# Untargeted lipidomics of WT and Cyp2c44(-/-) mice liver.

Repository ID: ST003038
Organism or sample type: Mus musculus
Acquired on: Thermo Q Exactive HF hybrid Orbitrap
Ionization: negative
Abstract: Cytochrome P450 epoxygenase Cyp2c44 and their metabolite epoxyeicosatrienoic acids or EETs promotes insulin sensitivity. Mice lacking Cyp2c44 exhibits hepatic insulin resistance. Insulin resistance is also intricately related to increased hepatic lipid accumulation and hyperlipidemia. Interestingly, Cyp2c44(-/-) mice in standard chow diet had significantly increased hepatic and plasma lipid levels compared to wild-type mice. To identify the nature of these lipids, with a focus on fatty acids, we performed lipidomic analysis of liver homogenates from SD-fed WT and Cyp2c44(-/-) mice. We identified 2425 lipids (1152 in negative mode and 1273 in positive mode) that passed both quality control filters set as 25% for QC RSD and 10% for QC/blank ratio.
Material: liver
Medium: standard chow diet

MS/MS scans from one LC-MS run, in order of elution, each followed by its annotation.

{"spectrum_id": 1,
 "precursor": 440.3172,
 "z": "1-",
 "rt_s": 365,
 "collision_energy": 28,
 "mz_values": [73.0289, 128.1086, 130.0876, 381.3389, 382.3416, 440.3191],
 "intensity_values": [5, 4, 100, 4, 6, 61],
 "ann": ["C3H5O2-", "C7H14NO-", "C6H12NO2-", "", "", "C28H42NO3- (precursor)"]}
Call: Ion C28H42NO3-, likely [M-H]- of C28H43NO3; structure open. Estimated probability 0.94.

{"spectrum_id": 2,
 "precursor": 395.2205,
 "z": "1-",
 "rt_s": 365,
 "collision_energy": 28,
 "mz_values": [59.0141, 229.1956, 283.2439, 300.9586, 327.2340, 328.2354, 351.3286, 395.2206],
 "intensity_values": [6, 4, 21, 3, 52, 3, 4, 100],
 "ann": ["C2H3O2-", "C17H25-", "C21H31-", "", "C22H31O2-", "", "", "C23H32NaO4- (precursor)"]}
Call: [M-H+HCOONa]- of FA 22:6, C22H32O2. This ion alone may not settle the call. Estimated probability 0.93.

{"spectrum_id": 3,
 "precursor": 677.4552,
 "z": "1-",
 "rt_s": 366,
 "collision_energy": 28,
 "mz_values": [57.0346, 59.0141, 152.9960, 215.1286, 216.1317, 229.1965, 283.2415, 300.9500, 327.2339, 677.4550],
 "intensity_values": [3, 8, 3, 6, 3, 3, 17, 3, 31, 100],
 "ann": ["C3H5O-", "C2H3O2-", "", "C11H19O4-", "", "C17H25-", "", "", "C22H31O2-", "C44H62NaO4- (precursor)"]}
Call: The ion is C44H62NaO4-. This ion alone may not settle the call. Estimated probability 0.96.

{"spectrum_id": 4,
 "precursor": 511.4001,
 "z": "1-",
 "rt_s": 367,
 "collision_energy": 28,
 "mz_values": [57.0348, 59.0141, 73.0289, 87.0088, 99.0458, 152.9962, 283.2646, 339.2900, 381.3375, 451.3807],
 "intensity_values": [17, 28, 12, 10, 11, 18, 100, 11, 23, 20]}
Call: Unknown.

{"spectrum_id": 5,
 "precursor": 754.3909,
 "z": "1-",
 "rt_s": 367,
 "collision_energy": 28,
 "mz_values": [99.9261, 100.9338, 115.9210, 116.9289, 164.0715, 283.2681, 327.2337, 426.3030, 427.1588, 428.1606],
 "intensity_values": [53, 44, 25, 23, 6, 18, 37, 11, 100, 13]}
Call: No annotation.

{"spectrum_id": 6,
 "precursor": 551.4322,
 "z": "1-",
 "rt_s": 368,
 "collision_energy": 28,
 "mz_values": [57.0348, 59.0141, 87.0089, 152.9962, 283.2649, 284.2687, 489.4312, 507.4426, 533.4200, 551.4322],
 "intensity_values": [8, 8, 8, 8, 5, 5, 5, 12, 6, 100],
 "ann": ["C3H5O-", "C2H3O2-", "C3H3O3-", "", "C18H35O2-", "", "C32H57O3-", "C32H59O4-", "C33H57O5-", "C33H59O6- (precursor)"]}
Call: The ion is C33H59O6-. Estimated probability 0.97.

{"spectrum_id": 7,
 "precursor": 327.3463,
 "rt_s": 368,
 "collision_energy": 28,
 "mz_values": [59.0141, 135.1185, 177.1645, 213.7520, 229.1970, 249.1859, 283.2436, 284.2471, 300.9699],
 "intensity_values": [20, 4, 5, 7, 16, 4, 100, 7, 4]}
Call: Not annotated.

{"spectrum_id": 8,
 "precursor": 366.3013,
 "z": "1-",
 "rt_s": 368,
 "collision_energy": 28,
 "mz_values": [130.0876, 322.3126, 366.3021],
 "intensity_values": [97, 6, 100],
 "ann": ["C6H12NO2-", "C21H40NO-", "C22H40NO3- (precursor)"]}
Call: Ion C22H40NO3-, likely [M-H]- of C22H41NO3; structure open. Estimated probability 0.98.

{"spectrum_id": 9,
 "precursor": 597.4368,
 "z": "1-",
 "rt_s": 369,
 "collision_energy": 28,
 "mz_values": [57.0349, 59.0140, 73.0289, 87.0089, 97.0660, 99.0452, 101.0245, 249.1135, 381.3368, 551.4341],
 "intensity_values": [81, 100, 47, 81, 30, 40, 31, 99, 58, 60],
 "ann": ["C3H5O-", "C2H3O2-", "C3H5O2-", "C3H3O3-", "C6H9O-", "C5H7O2-", "C4H5O3-", "C14H17O4-", "C24H45O3-", "C33H59O6-"]}
Call: The ion is C34H61O8-. This ion alone may not settle the call. Estimated probability 0.91.

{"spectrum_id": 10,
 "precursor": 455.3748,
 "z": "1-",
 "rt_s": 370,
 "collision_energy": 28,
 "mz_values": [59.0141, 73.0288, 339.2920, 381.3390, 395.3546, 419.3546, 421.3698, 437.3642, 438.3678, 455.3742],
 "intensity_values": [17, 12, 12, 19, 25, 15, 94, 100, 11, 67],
 "ann": ["C2H3O2-", "C3H5O2-", "C21H39O3-", "C24H45O3-", "C25H47O3-", "C27H47O3-", "", "C27H49O4-", "", "C27H51O5- (precursor)"]}
Call: The ion is C27H51O5-. Estimated probability 0.99.

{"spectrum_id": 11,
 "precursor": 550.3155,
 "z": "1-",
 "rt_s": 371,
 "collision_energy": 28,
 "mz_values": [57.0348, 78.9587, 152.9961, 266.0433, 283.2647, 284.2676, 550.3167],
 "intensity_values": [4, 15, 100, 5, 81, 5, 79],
 "ann": ["C3H5O-", "O3P-", "C3H6O5P-", "C8H13NO7P-", "C18H35O2-", "", "C26H49NO9P- (precursor)"]}
Call: Ion formula probably C26H49NO9P-. Likely class: Glycerophospholipids. Estimated probability 0.67.
Possible structures for C26H50NO9P [M-H]- (probability): CCCCCCCCCCCCCCCCCC(=O)OCC(O)COP(=O)(O)OC1CNC(C(=O)O)C1 0.13 | CCCCCCCCCCCCCCCCCC(=O)OCC(COP(=O)(O)OCCNC=O)OC(C)=O (in silico) 0.03 | something else 0.84

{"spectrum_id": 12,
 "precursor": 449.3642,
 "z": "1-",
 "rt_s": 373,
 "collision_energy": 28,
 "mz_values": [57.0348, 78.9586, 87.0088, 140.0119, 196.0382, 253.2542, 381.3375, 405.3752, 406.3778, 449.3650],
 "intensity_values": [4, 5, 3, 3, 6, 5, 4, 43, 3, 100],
 "ann": ["C3H5O-", "", "C3H3O3-", "", "", "C17H33O-", "C24H45O3-", "C27H49O2-", "", "C28H49O4- (precursor)"]}
Call: The ion is C28H49O4-. Likely class: Fatty Acyls. Estimated probability 1.00.

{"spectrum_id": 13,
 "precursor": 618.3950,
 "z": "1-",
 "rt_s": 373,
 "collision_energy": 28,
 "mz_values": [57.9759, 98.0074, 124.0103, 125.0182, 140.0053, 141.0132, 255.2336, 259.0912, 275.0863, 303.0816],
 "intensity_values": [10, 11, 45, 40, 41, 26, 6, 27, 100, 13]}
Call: Unknown.

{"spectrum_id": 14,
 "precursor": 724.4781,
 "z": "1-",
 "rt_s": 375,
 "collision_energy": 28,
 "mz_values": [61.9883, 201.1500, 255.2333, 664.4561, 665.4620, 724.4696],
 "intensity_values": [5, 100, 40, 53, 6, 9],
 "ann": ["", "C11H21O3-", "C16H31O2-", "C34H67NO9P-", "", "C36H71NO11P- (precursor)"]}
Call: The ion is C36H71NO11P-. Likely class: Glycerophospholipids. Estimated probability 0.99.

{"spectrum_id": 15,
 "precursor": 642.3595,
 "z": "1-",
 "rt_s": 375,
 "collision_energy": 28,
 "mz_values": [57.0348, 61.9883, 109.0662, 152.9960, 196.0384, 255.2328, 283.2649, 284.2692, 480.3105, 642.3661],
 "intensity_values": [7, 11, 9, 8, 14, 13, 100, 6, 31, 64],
 "ann": ["C3H5O-", "", "C7H9O-", "C3H6O5P-", "C5H11NO5P-", "C16H31O2-", "C18H35O2-", "", "C23H47NO7P-", "C29H57NO12P- (precursor)"]}
Call: The ion is C29H57NO12P-. Estimated probability 0.99.

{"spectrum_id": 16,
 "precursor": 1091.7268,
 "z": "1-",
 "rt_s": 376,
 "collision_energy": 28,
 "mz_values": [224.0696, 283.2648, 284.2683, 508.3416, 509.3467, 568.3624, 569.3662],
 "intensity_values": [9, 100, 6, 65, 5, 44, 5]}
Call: Unassigned.

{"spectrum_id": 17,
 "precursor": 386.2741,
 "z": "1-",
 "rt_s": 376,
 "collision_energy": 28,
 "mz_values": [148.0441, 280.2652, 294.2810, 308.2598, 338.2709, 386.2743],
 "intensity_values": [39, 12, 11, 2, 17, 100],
 "ann": ["C5H10NO2S-", "C18H34NO-", "C19H36NO-", "C19H34NO2-", "C20H36NO3-", "C21H40NO3S- (precursor)"]}
Call: [M-H]- of C21H41NO3S: Met-C16:0, CCCCCCCCCCCCCCCC(=O)NC(CCSC)C(=O)O, or an isomer much like it. Likely class: Carboxylic acids and derivatives. Estimated probability 0.93.
Possible structures for C21H41NO3S [M-H]- (probability): Met-C16:0, CCCCCCCCCCCCCCCC(=O)NC(CCSC)C(=O)O 0.93 | something else 0.07

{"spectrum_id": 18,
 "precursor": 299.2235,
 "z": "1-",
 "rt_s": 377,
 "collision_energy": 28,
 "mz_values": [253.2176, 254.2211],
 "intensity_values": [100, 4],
 "ann": ["C16H29O2-", ""]}
Call: The ion is C17H31O4-. Likely class: Fatty Acyls. Estimated probability 1.00.

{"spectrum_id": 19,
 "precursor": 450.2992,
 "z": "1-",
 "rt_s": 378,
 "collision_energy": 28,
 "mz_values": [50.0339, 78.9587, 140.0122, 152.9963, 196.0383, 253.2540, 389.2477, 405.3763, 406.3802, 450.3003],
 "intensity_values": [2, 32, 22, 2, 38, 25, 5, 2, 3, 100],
 "ann": ["", "O3P-", "C2H7NO4P-", "C3H6O5P-", "C5H11NO5P-", "C17H33O-", "C20H38O5P-", "", "", "C22H45NO6P- (precursor)"]}
Call: The ion is C22H45NO6P-. Likely class: Glycerophospholipids. Estimated probability 1.00.

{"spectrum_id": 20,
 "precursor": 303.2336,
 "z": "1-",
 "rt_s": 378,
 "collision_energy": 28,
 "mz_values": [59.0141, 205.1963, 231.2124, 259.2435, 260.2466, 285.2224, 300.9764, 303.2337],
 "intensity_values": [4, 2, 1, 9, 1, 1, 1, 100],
 "ann": ["C2H3O2-", "C15H25-", "C17H27-", "C19H31-", "", "C20H29O-", "", "C20H31O2- (precursor)"]}
Call: FA 20:4, C20H32O2, [M-H]- (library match). Double-bond position and branching are not determined.

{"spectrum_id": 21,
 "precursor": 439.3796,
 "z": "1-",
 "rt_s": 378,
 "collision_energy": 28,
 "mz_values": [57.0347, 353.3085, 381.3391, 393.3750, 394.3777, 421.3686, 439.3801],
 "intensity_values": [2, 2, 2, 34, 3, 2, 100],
 "ann": ["C3H5O-", "", "C24H45O3-", "C26H49O2-", "", "C27H49O3-", "C27H51O4- (precursor)"]}
Call: The ion is C27H51O4-. Estimated probability 1.00.

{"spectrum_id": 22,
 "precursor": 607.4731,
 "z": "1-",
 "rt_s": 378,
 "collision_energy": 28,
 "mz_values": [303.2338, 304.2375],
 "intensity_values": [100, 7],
 "ann": ["C20H31O2-", ""]}
Call: The ion is C40H63O4-. Likely class: Fatty Acyls. Estimated probability 0.99.

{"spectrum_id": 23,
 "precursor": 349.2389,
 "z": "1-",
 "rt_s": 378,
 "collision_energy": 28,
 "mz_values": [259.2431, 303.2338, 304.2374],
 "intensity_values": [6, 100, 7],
 "ann": ["C19H31-", "C20H31O2-", ""]}
Call: The ion is C21H33O4-. Likely class: Fatty Acyls. Estimated probability 1.00.

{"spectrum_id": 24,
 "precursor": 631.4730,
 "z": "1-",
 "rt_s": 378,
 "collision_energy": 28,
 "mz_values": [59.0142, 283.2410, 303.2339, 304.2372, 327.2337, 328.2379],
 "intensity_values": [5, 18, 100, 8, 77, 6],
 "ann": ["C2H3O2-", "", "C20H31O2-", "", "C22H31O2-", ""]}
Call: The ion is C42H63O4-. Estimated probability 0.98.

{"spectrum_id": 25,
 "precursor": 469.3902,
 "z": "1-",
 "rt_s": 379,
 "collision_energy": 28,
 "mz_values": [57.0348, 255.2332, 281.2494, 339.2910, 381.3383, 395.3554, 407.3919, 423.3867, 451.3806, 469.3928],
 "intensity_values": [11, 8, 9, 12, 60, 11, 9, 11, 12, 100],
 "ann": ["C3H5O-", "C16H31O2-", "C18H33O2-", "C21H39O3-", "C24H45O3-", "", "", "C27H51O3-", "C28H51O4-", "C28H53O5- (precursor)"]}
Call: The ion is C28H53O5-. Estimated probability 0.99.

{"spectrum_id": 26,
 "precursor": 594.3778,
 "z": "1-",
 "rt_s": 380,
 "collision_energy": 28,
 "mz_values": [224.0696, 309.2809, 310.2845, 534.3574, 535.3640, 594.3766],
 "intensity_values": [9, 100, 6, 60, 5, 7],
 "ann": ["C7H15NO5P-", "C20H37O2-", "", "C27H53NO7P-", "", "C29H57NO9P- (precursor)"]}
Call: lysophosphatidylcholine; LPC 20:1; C28H56NO7P; [M+HCOO]-. The chain is known only by its carbons and double bonds.

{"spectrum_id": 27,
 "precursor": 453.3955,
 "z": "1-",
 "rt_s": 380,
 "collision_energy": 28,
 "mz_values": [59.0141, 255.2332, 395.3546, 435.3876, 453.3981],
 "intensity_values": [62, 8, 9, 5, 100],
 "ann": ["C2H3O2-", "C16H31O2-", "C25H47O3-", "", "C28H53O4- (precursor)"]}
Call: Ion C28H53O4-, likely [M-H]- of C28H54O4; structure open. Estimated probability 0.85.

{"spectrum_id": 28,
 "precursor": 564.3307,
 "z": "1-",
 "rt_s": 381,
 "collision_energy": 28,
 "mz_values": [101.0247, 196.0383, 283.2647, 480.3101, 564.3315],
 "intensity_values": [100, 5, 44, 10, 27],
 "ann": ["C4H5O3-", "C5H11NO5P-", "C18H35O2-", "C23H47NO7P-", "C27H51NO9P- (precursor)"]}
Call: The ion is C27H51NO9P-. Estimated probability 1.00.

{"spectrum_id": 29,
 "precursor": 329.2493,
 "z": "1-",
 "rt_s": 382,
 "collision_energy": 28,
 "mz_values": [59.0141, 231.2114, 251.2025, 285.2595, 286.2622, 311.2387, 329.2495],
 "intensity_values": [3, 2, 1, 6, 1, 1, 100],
 "ann": ["C2H3O2-", "C17H27-", "C16H27O2-", "C21H33-", "", "C22H31O-", "C22H33O2- (precursor)"]}
Call: The ion is C22H33O2-. Likely class: Fatty Acyls. Estimated probability 1.00.

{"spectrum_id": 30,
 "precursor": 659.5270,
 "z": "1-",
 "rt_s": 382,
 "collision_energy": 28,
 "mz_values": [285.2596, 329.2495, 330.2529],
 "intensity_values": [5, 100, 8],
 "ann": ["C21H33-", "C22H33O2-", ""]}
Call: The ion is C41H71O6-. Estimated probability 0.93.

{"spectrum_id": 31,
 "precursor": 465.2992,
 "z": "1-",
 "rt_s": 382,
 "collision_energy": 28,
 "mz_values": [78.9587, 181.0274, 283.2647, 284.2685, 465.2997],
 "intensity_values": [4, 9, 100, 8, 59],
 "ann": ["O3P-", "C5H10O5P-", "C18H35O2-", "", "C23H46O7P- (precursor)"]}
Call: Ion C23H46O7P-, likely [M-H]- of C23H47O7P; structure open. Likely class: Glycerophospholipids. Estimated probability 0.86.
Possible structures for C23H47O7P [M-H]- (probability): CCCCCCCCCCCCCCCCCC(=O)OCC(O)COP(=O)(O)OCC (in silico) 0.17 | something else 0.83

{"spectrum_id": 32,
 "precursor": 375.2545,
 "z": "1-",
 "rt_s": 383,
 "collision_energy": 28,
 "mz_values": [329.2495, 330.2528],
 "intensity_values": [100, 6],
 "ann": ["C22H33O2-", ""]}
Call: The ion is C23H35O4-. Likely class: Fatty Acyls. Estimated probability 1.00.

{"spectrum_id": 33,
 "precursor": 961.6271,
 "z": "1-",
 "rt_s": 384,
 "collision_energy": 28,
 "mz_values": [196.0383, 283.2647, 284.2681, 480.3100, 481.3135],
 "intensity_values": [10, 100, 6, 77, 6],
 "ann": ["C5H11NO5P-", "C18H35O2-", "", "C23H47NO7P-", ""]}
Call: The ion is C46H95N2O14P2-. Likely class: Glycerophospholipids. Estimated probability 0.91.

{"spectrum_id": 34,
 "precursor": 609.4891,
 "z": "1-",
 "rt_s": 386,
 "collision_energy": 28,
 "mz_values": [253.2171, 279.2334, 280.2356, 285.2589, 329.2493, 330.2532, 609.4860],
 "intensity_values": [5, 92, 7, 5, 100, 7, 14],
 "ann": ["C16H29O2-", "C18H31O2-", "", "C21H33-", "C22H33O2-", "", "C40H65O4- (precursor)"]}
Call: The ion is C40H65O4-. Estimated probability 0.97.

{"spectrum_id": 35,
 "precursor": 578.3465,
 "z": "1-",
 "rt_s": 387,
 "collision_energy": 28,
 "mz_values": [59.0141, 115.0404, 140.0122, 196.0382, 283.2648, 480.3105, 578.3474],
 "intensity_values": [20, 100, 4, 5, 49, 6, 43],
 "ann": ["C2H3O2-", "C5H7O3-", "C2H7NO4P-", "C5H11NO5P-", "C18H35O2-", "C23H47NO7P-", "C28H53NO9P- (precursor)"]}
Call: The ion is C28H53NO9P-. Likely class: Glycerophospholipids. Estimated probability 1.00.

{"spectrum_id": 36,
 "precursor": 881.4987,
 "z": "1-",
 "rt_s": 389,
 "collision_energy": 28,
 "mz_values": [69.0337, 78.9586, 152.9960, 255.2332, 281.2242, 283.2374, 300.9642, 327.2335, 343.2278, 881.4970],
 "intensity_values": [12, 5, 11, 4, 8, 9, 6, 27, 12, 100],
 "ann": ["C4H5O-", "O3P-", "C3H6O5P-", "C16H31O2-", "", "", "", "C22H31O2-", "C22H31O3-", "C50H74O11P- (precursor)"]}
Call: The ion is C50H74O11P-. Estimated probability 0.96.

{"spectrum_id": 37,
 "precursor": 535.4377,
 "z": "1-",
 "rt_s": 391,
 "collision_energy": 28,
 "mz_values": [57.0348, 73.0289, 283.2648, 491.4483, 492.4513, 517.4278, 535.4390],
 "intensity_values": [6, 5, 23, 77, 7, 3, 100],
 "ann": ["C3H5O-", "C3H5O2-", "C18H35O2-", "C32H59O3-", "", "C33H57O4-", "C33H59O5- (precursor)"]}
Call: The ion is C33H59O5-. Likely class: Fatty Acyls. Estimated probability 0.99.

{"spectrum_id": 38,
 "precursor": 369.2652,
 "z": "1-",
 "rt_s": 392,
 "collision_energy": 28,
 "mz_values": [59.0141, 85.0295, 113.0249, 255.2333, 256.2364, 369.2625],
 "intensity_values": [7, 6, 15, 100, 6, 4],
 "ann": ["C2H3O2-", "C4H5O2-", "C5H5O3-", "C16H31O2-", "", "C21H37O5- (precursor)"]}
Call: The ion is C21H37O5-. Estimated probability 1.00.
